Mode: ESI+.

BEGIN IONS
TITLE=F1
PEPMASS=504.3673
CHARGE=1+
130.086 100 C6H12NO2+
102.091 32 C5H12NO+
84.081 30 C5H10N+
504.370 8 C30H50NO5+ (precursor)
131.090 2
END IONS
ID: Ion formula probably C30H50NO5+. Confidence 0.85. Elutes at 5.4 min.

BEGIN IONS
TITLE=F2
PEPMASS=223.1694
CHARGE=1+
93.070 100 C7H9+
176.980 94
199.997 88
107.086 84 C8H11+
163.148 82 C12H19+ (loss of C2H4O2)
95.086 77 C7H11+
121.101 63 C9H13+
81.070 62 C6H9+
109.101 48 C8H13+
67.055 41 C5H7+
205.158 38 C14H21O+ (loss of H2O)
149.096 37 C10H13O+ (loss of C4H10O)
187.148 34 C14H19+ (loss of 2 H2O)
135.080 33 C9H11O+ (loss of C5H12O)
223.170 32 C14H23O2+ (precursor)
79.054 31 C6H7+
131.086 24
69.070 22 C5H9+
155.975 22
113.964 21
159.969 20
145.101 20 C11H13+ (loss of C3H10O2)
END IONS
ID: The ion is C14H23O2+. Confidence 0.97. Elutes at 5.2 min.

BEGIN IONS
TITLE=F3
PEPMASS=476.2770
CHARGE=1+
335.258 100 C21H35O3+
62.060 49 C2H8NO+
388.155 44
389.150 36
95.085 31 C7H11+
81.070 29 C6H9+
93.070 22 C7H9+
406.165 20
133.101 18
67.055 18 C5H7+
407.160 18
387.151 18
109.101 18 C8H13+
121.101 16 C9H13+
119.085 15 C9H11+
105.070 15 C8H9+
107.085 14 C8H11+
147.117 14 C11H15+
135.117 14 C10H15+
304.263 14 C20H34NO+
79.054 13 C6H7+
336.261 11
END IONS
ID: LPE 18:3, C23H42NO7P, [M+H]+; lysophosphatidylethanolamine by its class-specific fragments. Elutes at 5.7 min.

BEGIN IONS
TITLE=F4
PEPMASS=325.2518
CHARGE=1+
325.252 100 C23H33O+ (precursor)
147.117 65 C11H15+
145.101 27 C11H13+
307.241 22 C23H31+ (loss of H2O)
199.148 9 C15H19+
213.164 9 C16H21+
215.179 8 C16H23+
161.132 7 C12H17+
107.086 7 C8H11+
159.117 7 C12H15+
105.070 7 C8H9+
165.127 7 C11H17O+
95.086 6 C7H11+
109.101 6 C8H13+
197.132 6 C15H17+
211.148 6 C16H19+
119.086 6 C9H11+
255.211 5 C19H27+ (loss of C4H6O)
81.070 5 C6H9+
133.101 4
121.101 4 C9H13+
148.120 4
END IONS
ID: The ion is C23H33O+. Confidence 0.99. Elutes at 5.5 min.

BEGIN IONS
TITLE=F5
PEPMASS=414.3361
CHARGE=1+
414.337 100 C27H44NO2+ (precursor)
89.060 8
109.101 5 C8H13+
133.086 4
81.070 4 C6H9+
95.086 4 C7H11+
211.148 3 C16H19+
107.086 3 C8H11+
93.070 2 C7H9+
379.300 2 C27H39O+ (loss of H2O + NH3)
145.101 2 C11H13+
121.101 2 C9H13+
159.117 2 C12H15+
119.086 2 C9H11+
397.267 2
86.060 2
251.180 2
83.086 2 C6H11+
69.070 2 C5H9+
214.144 2
135.117 2 C10H15+
169.101 2 C13H13+
END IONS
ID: The ion is C27H44NO2+. Confidence 1.00. Elutes at 4.5 min.

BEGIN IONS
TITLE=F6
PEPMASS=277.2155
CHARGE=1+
277.216 100 C18H29O2+ (precursor)
93.070 69 C7H9+
107.086 46 C8H11+
79.054 45 C6H7+
95.086 45 C7H11+
81.070 44 C6H9+
121.101 41 C9H13+
135.117 40 C10H15+
67.055 32 C5H7+
149.132 27 C11H17+
69.070 25 C5H9+
105.070 25 C8H9+
71.086 23 C5H11+
133.101 22
109.101 21 C8H13+
84.081 21
161.133 21 C12H17+
147.117 20 C11H15+
163.112 19 C11H15O+
99.080 18 C6H11O+
119.085 18 C9H11+
97.065 17 C6H9O+
END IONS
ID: C18H28O2, seen as [M+H]+: FA 18:4. Belongs to fatty acid. Elutes at 5.0 min.

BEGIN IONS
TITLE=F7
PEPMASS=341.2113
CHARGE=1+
147.080 100 C10H11O+
121.065 81 C8H9O+
173.096 58 C12H13O+
267.174 46 C19H23O+ (loss of C3H6O2)
133.101 30
107.085 23 C8H11+
295.205 21 C21H27O+ (loss of CH2O2)
323.201 15 C22H27O2+ (loss of H2O)
207.138 14 C13H19O2+
171.080 13 C12H11O+
187.112 11 C13H15O+
135.117 11 C10H15+
161.096 11 C11H13O+
121.101 11 C9H13+
161.133 10 C12H17+
93.070 10 C7H9+
159.081 9 C11H11O+
265.158 9 C19H21O+ (loss of C3H8O2)
105.070 8 C8H9+
95.085 8 C7H11+
159.117 8 C12H15+
135.080 8 C9H11O+
END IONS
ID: The ion is C22H29O3+. Likely class: Steroids and steroid derivatives. Confidence 1.00. Elutes at 4.5 min.

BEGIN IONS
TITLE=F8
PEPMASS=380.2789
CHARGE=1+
362.269 100 C22H36NO3+ (loss of H2O)
86.060 80 C4H8NO+
147.080 34 C10H11O+
72.081 30 C4H10N+
81.070 27 C6H9+
321.167 25
95.086 23 C7H11+
67.055 21 C5H7+
363.307 17
69.070 17 C5H9+
109.101 17 C8H13+
179.143 16 C12H19O+
245.190 15 C17H25O+
261.146 14
175.075 14 C11H11O2+
121.101 14 C9H13+
123.117 13 C9H15+
346.274 13
163.075 12 C10H11O2+
273.184 12
90.091 12 C4H12NO+
344.259 12 C22H34NO2+ (loss of 2 H2O)
END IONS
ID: C22H38NO4+; most likely C22H37NO4 as [M+H]+. No structure assigned. Confidence 0.70. Elutes at 5.3 min.

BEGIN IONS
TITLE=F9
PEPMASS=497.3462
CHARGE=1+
81.070 100 C6H9+
95.086 71 C7H11+
99.080 55 C6H11O+
121.101 40 C9H13+
133.101 40
93.070 39 C7H9+
107.086 38 C8H11+
109.101 37 C8H13+
67.055 36 C5H7+
119.085 33 C9H11+
85.065 31 C5H9O+
69.070 29 C5H9+
89.060 29
79.054 29 C6H7+
147.117 28 C11H15+
105.070 28 C8H9+
55.055 26 C4H7+
131.085 26 C10H11+
83.086 25 C6H11+
185.132 25 C14H17+
161.132 24 C12H17+
145.101 22 C11H13+
END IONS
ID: The ion is C28H49O7+. Another ion of the same compound would help confirm this. Confidence 0.92. Elutes at 5.4 min.

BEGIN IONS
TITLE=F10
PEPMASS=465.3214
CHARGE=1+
411.290 100 C27H39O3+ (loss of 3 H2O)
429.300 99 C27H41O4+ (loss of 2 H2O)
113.096 81 C7H13O+
371.259 79 C24H35O3+ (loss of C3H10O3)
95.086 77 C7H11+
213.164 76 C16H21+
383.294 62 C26H39O2+ (loss of CH6O4)
81.070 58 C6H9+
365.283 51 C26H37O+
89.060 42
121.101 41 C9H13+
159.116 39 C12H15+
109.101 38 C8H13+
93.070 38 C7H9+
133.101 34
147.117 33 C11H15+
119.086 32 C9H11+
145.101 32 C11H13+
405.187 31
107.085 30 C8H11+
74.060 30
231.175 29 C16H23O+
END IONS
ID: The ion is C27H45O6+. Likely class: Steroids and steroid derivatives. Confidence 0.98. Elutes at 4.9 min.

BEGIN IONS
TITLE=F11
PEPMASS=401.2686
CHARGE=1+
337.252 100 C24H33O+ (loss of CH2O2 + H2O)
383.258 63 C25H35O3+ (loss of H2O)
145.101 42 C11H13+
365.247 36 C25H33O2+ (loss of 2 H2O)
319.242 36 C24H31+ (loss of CH6O4)
159.117 35 C12H15+
109.101 22 C8H13+
81.070 19 C6H9+
95.086 19 C7H11+
161.133 18 C12H17+
119.086 17 C9H11+
121.101 17 C9H13+
107.086 16 C8H11+
213.164 15 C16H21+
197.133 15 C15H17+
347.236 14 C25H31O+ (loss of 3 H2O)
133.101 14
93.070 14 C7H9+
147.117 13 C11H15+
211.148 13 C16H19+
338.256 13
199.148 12 C15H19+
END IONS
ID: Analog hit: Gitoxigenin | CC12CCC(O)CC1CCC1C2CCC2(C)C(C3=CC(=O)OC3)C(O)CC12O | [M+H-H2O]+ | delta +28.0313 | +C2H4. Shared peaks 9, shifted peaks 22. Ion formula C25H37O4+. Treat the relationship as a lead only. Elutes at 5.7 min.

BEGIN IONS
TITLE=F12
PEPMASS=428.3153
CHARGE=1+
428.316 100 C27H42NO3+ (precursor)
128.071 26 C6H10NO2+
100.076 5 C5H10NO+
161.132 4 C12H17+
271.205 4 C19H27O+
81.034 2 C5H5O+
89.060 2
140.107 2 C8H14NO+
95.086 2 C7H11+
156.102 2 C8H14NO2+
103.039 1 C4H7O3+
81.070 1 C6H9+
293.092 1
109.101 1 C8H13+
133.086 1
110.060 1
369.196 1
116.071 1
121.101 1
83.086 1
119.085 1
147.117 1
END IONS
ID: C27H42NO3+; most likely C27H41NO3 as [M+H]+. No structure assigned. Confidence 0.75. Elutes at 4.4 min.

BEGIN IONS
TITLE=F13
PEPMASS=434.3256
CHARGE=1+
76.039 100 C2H6NO2+
323.273 43 C24H35+
341.284 42 C24H37O+ (loss of C2H7NO3)
416.316 42 C26H42NO3+ (loss of H2O)
135.117 29 C10H15+
85.065 22 C5H9O+
149.132 19 C11H17+
81.070 19 C6H9+
121.101 18 C9H13+
161.132 18 C12H17+
147.117 18 C11H15+
95.085 18 C7H11+
107.085 15 C8H11+
109.101 15 C8H13+
213.164 13 C16H21+
159.117 12 C12H15+
189.164 12 C14H21+
133.101 11
175.148 11 C13H19+
163.148 10 C12H19+
187.148 10 C14H19+
119.085 9 C9H11+
END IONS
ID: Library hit: Glycolithocholic acid; C26H43NO4; [M+H]+; CC(CCC(=O)NCC(=O)O)C1CCC2C3CCC4CC(O)CCC4(C)C3CCC12C. (Lipids and lipid-like molecules / Steroids and steroid derivatives). Elutes at 5.7 min.

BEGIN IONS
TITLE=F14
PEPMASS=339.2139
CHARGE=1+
339.214 100 C17H32NaO5+ (precursor)
279.192 27 C15H28NaO3+ (loss of C2H4O2)
95.086 21 C7H11+
81.070 20 C6H9+
109.101 17 C8H13+
279.156 11 C14H24NaO4+ (loss of C3H8O)
123.117 11 C9H15+
67.055 8 C5H7+
137.132 7 C10H17+
97.101 5 C7H13+
69.070 5 C5H9+
107.086 5 C8H11+
83.086 5 C6H11+
121.101 5 C9H13+
93.070 4 C7H9+
219.172 4 C13H24NaO+
278.248 4
135.117 4 C10H15+
147.117 4 C11H15+
55.055 4 C4H7+
278.180 4
179.179 3 C13H23+
END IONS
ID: C17H32NaO5+; most likely C17H32O5 as [M+Na]+. No structure assigned. Confidence 0.96. Elutes at 5.6 min.

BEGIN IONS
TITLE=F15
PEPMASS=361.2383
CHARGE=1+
361.238 100 C22H33O4+ (precursor)
269.190 77 C19H25O+ (loss of C3H8O3)
97.065 74 C6H9O+
343.227 69 C22H31O3+ (loss of H2O)
109.065 66 C7H9O+
185.027 59
297.220 43 C21H29O+ (loss of CH2O2 + H2O)
225.148 37 C13H21O3+
325.216 35 C22H29O2+ (loss of 2 H2O)
165.127 29 C11H17O+
71.086 29 C5H11+
147.117 28 C11H15+
57.070 27 C4H9+
107.086 25 C8H11+
173.133 23 C13H17+
199.042 23
85.101 20 C6H13+
123.080 19 C8H11O+
171.011 18
145.101 18 C11H13+
81.070 17 C6H9+
95.086 16 C7H11+
END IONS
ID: C22H33O4+; most likely C22H32O4 as [M+H]+. No structure assigned. Likely class: Steroids and steroid derivatives. Confidence 0.92. Elutes at 4.7 min.
Possible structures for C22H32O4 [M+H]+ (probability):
- 9alpha-hydroxy-3-oxo-23,24-bisnorchol-4-en-22-oate, CC(C(=O)O)C1CCC2C3CCC4=CC(=O)CCC4(C)C3(O)CCC12C (0.10)
- CC(C(=O)O)C1CC2=CC(=O)CCC2(C)C2CCC3(C)C(O)CCC3C12 (0.03)
- something else (0.87)

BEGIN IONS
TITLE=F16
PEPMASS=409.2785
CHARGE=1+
171.138 100 C10H19O2+
57.070 21 C4H9+
71.086 17 C5H11+
405.153 13
147.117 13 C11H15+
85.101 11 C6H13+
349.199 11
349.162 9
81.070 6 C6H9+
105.070 6 C8H9+
119.086 6 C9H11+
109.101 5 C8H13+
172.141 5
89.060 5 C4H9O2+
95.085 5 C7H11+
107.086 5 C8H11+
93.070 4 C7H9+
289.173 4
69.070 4 C5H9+
59.050 4 C3H7O+
289.141 4
148.019 4
END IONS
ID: C20H41O8+; most likely C20H40O8 as [M+H]+. No structure assigned. Likely class: Fatty Acyls. Confidence 0.93. Elutes at 5.2 min.
Possible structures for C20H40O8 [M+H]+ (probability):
- CCCCC(CC)C(=O)OCCOCCOCCOCCOCCOCCO (0.22)
- CCCCCCCC(=O)OCCOCCOCCOCCOCCOCCO (0.09)
- something else (0.69)

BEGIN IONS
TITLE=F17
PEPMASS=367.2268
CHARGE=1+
121.065 100 C8H9O+
135.080 68 C9H11O+
173.096 65 C12H13O+
147.080 59 C10H11O+
187.148 32 C14H19+
171.080 31 C12H11O+
321.221 28 C23H29O+ (loss of CH2O2)
349.216 24 C24H29O2+ (loss of H2O)
161.096 24 C11H13O+
107.086 23 C8H11+
145.101 22 C11H13+
147.117 22 C11H15+
159.080 20 C11H11O+
225.128 19 C16H17O+
95.085 19 C7H11+
161.132 19 C12H17+
331.205 18 C24H27O+ (loss of 2 H2O)
131.085 18 C10H11+
105.070 17 C8H9+
211.112 17 C15H15O+
81.070 16 C6H9+
133.101 16
END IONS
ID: The ion is C24H31O3+. Likely class: Steroids and steroid derivatives. Confidence 1.00. Elutes at 4.9 min.

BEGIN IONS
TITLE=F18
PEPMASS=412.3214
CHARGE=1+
412.321 100 C27H42NO2+ (precursor)
112.076 27 C6H10NO+
297.130 17
237.110 11
84.081 7 C5H10N+
95.086 5 C7H11+
271.205 5 C19H27O+
81.070 4 C6H9+
161.132 4 C12H17+
109.101 3 C8H13+
124.112 3 C8H14N+
107.085 3 C8H11+
89.060 3
93.070 3 C7H9+
121.101 2 C9H13+
133.086 2
366.298 2
394.294 2
119.086 2 C9H11+
140.107 2 C8H14NO+
159.117 2 C12H15+
123.117 2 C9H15+
END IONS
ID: The ion is C27H42NO2+. Confidence 0.99. Elutes at 5.0 min.

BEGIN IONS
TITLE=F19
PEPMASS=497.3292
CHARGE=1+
171.138 100 C10H19O2+
89.060 14 C4H9O2+
73.065 11 C4H9O+
81.070 10 C6H9+
95.086 7 C7H11+
133.086 6
109.101 5 C8H13+
93.070 4 C7H9+
57.070 4 C4H9+
107.086 4
99.081 4
172.141 3
67.055 3
83.086 3
165.091 3
103.039 3
85.065 3
161.132 3
69.070 3
159.117 3
145.101 3
121.101 3
END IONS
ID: The ion is C24H49O10+. Confidence 0.95. Elutes at 5.2 min.

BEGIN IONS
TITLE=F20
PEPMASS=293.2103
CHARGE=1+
151.112 100 C10H15O+
275.200 58 C18H27O2+ (loss of H2O)
107.086 52 C8H11+
293.209 50 C18H29O3+ (precursor)
95.085 27 C7H11+
93.070 24 C7H9+
81.070 21 C6H9+
252.137 21
133.101 18
177.127 17 C12H17O+
105.070 17 C8H9+
119.086 17 C9H11+
79.054 16 C6H7+
147.117 15 C11H15+
99.080 14 C6H11O+
71.086 14 C5H11+
159.117 14 C12H15+
95.049 14 C6H7O+
67.055 13 C5H7+
261.143 13
145.101 12 C11H13+
109.101 12 C8H13+
END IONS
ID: The ion is C18H29O3+. Confidence 1.00. Elutes at 4.7 min.

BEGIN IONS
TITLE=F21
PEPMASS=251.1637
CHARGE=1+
251.163 100 C15H23O3+ (precursor)
195.101 69 C11H15O3+ (loss of C4H8)
57.070 59 C4H9+
81.070 32 C6H9+
95.085 28 C7H11+
109.101 25 C8H13+
107.085 24 C8H11+
135.117 20 C10H15+
67.055 20 C5H7+
93.070 19 C7H9+
121.101 17 C9H13+
69.070 16 C5H9+
213.115 16
56.965 14
139.039 14 C7H7O3+
209.153 14 C13H21O2+ (loss of C2H2O)
222.119 11
55.055 11 C4H7+
149.132 10 C11H17+
123.117 10 C9H15+
83.086 9 C6H11+
191.178 9
END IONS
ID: C15H23O3+; most likely C15H22O3 as [M+H]+. No structure assigned. Confidence 0.95. Elutes at 5.6 min.
Possible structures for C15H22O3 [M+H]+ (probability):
- 3,5-Di-Tert-Butyl-4-Hydroxybenzoic Acid, CC(C)(C)c1cc(C(=O)O)cc(C(C)(C)C)c1O (0.15)
- something else (0.85)

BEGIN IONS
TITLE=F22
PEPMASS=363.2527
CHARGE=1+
299.236 100 C21H31O+ (loss of CH2O2 + H2O)
281.226 77 C21H29+ (loss of CH6O4)
327.231 73 C22H31O2+ (loss of 2 H2O)
345.242 46 C22H33O3+ (loss of H2O)
253.195 39
363.253 34 C22H35O4+ (precursor)
171.117 24 C13H15+
255.210 21
317.247 18 C21H33O2+ (loss of CH2O2)
137.096 16 C9H13O+
159.117 13 C12H15+
147.117 12 C11H15+
109.101 12 C8H13+
95.085 11 C7H11+
145.101 11 C11H13+
133.101 11
119.085 11 C9H11+
173.132 11 C13H17+
81.070 10 C6H9+
199.148 10 C15H19+
107.085 10 C8H11+
185.132 10 C14H17+
END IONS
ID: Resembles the [M+H]+ spectrum of Hecogenin (CC1CCC2(OC1)OC1CC3C4CCC5CC(O)CCC5(C)C4CC(=O)C3(C)C1C2C, m/z 431.3156); the precursor differs by -C5H8. (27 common, 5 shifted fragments) Likely C22H34O4, observed as [M+H]+. The link is tentative. Elutes at 4.9 min.

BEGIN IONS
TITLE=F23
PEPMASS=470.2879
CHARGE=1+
470.289 100 C26H41NNaO5+ (precursor)
429.261 25
161.096 4 C11H13O+
165.091 4 C10H13O2+
430.265 3
137.098 3
98.986 2
109.103 2
89.061 2
81.071 2
95.087 2
163.112 1 C11H15O+
107.087 1
207.101 1 C12H15O3+
395.256 1 C24H36NaO3+ (loss of C2H5NO2)
447.269 1
103.041 1
121.103 1
133.088 1
166.095 1
93.071 1
189.091 1
END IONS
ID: The ion is C26H41NNaO5+. Another ion of the same compound would help confirm this. Confidence 0.97. Elutes at 4.6 min.

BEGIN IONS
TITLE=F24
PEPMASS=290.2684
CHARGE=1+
290.268 100 C16H36NO3+ (precursor)
228.232 54 C14H30NO+ (loss of C2H6O2)
88.076 12 C4H10NO+
102.091 9 C5H12NO+
153.127 6 C10H17O+
70.065 5 C4H8N+
272.258 4 C16H34NO2+ (loss of H2O)
229.236 3
95.085 2 C7H11+
57.070 2 C4H9+
135.117 2
71.049 2
213.148 1
57.034 1
81.070 1
69.070 1
END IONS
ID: The ion is C16H36NO3+. Likely class: Organonitrogen compounds. Confidence 0.99. Elutes at 4.7 min.

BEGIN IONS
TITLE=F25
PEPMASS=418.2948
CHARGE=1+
383.258 100 C25H35O3+ (loss of H2O + NH3)
337.252 65 C24H33O+ (loss of CH7NO3)
161.132 29 C12H17+
365.247 26 C25H33O2+ (loss of 2 H2O + NH3)
319.242 19 C24H31+ (loss of CH9NO4)
119.085 18 C9H11+
145.101 17 C11H13+
159.117 16 C12H15+
401.269 14 C25H37O4+ (loss of NH3)
384.261 11
105.070 10 C8H9+
347.237 10 C25H31O+ (loss of H9NO3)
133.101 9
95.085 8 C7H11+
107.085 8 C8H11+
338.255 8
81.070 7 C6H9+
109.101 7 C8H13+
121.101 7 C9H13+
197.132 7 C15H17+
213.164 7 C16H21+
93.070 6 C7H9+
END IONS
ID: C25H40NO4+; most likely C25H36O4 as [M+NH4]+. No structure assigned. Confidence 0.96. Elutes at 5.7 min.

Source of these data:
Species: Homo sapiens
Acquired on: Q Exactive
Study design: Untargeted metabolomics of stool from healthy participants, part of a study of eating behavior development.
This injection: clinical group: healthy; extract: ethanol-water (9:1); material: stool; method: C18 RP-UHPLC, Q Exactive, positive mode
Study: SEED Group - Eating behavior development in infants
Keywords: Metabolomics
